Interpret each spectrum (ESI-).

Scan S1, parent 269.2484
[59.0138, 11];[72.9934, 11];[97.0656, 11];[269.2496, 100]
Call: The ion is C17H33O2-. Estimated probability 0.97. RT 4.0 min. Collision energy 30.
Annotated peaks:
- 269.2496 C17H33O2- precursor
- 97.0656 C6H9O-
- 59.0138 C2H3O2-

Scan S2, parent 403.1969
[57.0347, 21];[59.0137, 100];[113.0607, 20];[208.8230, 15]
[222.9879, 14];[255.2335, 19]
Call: The ion is C19H31O9-. Estimated probability 0.97. RT 4.0 min. Collision energy 30.
Annotated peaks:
- 113.0607 C6H9O2-
- 59.0137 C2H3O2-
- 57.0347 C3H5O-

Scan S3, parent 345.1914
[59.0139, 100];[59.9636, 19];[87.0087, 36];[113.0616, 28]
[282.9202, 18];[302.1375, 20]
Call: The ion is C17H29O7-. Estimated probability 0.97. RT 4.0 min. Collision energy 30.
Annotated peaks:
- 302.1375 C14H22O7-•
- 113.0616 C6H9O2-
- 87.0087 C3H3O3-
- 59.0139 C2H3O2-

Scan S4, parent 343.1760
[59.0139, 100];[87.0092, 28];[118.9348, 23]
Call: The ion is C17H27O7-. Estimated probability 0.92. RT 4.0 min. Collision energy 30.
Annotated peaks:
- 87.0092 C3H3O3-
- 59.0139 C2H3O2-

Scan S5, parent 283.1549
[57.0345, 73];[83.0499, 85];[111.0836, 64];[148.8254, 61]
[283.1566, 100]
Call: The ion is C15H23O5-. Estimated probability 0.95. RT 4.0 min. Collision energy 30.
Annotated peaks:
- 283.1566 C15H23O5- precursor
- 83.0499 C5H7O-
- 57.0345 C3H5O-

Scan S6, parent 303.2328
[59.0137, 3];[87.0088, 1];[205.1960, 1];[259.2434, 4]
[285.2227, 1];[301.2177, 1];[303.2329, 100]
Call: [M-H]- of FA 20:4, C20H32O2; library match, given at the level the spectrum supports. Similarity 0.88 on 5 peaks. RT 4.0 min. Collision energy 30.
Annotated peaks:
- 303.2329 C20H31O2- precursor
- 285.2227 C20H29O- loss of H2O
- 259.2434 C19H31- loss of CO2
- 205.1960 C15H25- loss of C5H6O2
- 59.0137 C2H3O2-

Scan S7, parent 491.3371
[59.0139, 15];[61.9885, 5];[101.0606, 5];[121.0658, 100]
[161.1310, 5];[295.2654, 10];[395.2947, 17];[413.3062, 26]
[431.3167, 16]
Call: Tentative composition C29H47O6-. Estimated probability 0.69. RT 4.0 min. Collision energy 30.
Annotated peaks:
- 431.3167 C27H43O4- loss of C2H4O2
- 413.3062 C27H41O3- loss of C2H6O3
- 395.2947 C27H39O2- loss of C2H8O4
- 121.0658 C8H9O-
- 101.0606 C5H9O2-
- 59.0139 C2H3O2-

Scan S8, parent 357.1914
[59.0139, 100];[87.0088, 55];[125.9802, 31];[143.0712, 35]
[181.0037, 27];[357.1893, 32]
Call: The ion is C18H29O7-. Estimated probability 0.92. RT 4.0 min. Collision energy 30.
Annotated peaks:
- 357.1893 C18H29O7- precursor
- 143.0712 C7H11O3-
- 87.0088 C3H3O3-
- 59.0139 C2H3O2-

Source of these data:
Species: Caenorhabditis elegans
Instrument: Thermo Orbitrap ID-X Tribrid
Study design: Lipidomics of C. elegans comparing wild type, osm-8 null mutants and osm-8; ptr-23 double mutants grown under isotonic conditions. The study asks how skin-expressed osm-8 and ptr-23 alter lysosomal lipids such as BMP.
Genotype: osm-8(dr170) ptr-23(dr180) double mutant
Method: negative mode lipidomics, C18
Medium: NGM plates with OP50, 51 mM NaCl
Time: day 1 adult
Material: whole worms (day 1 adults)
Title: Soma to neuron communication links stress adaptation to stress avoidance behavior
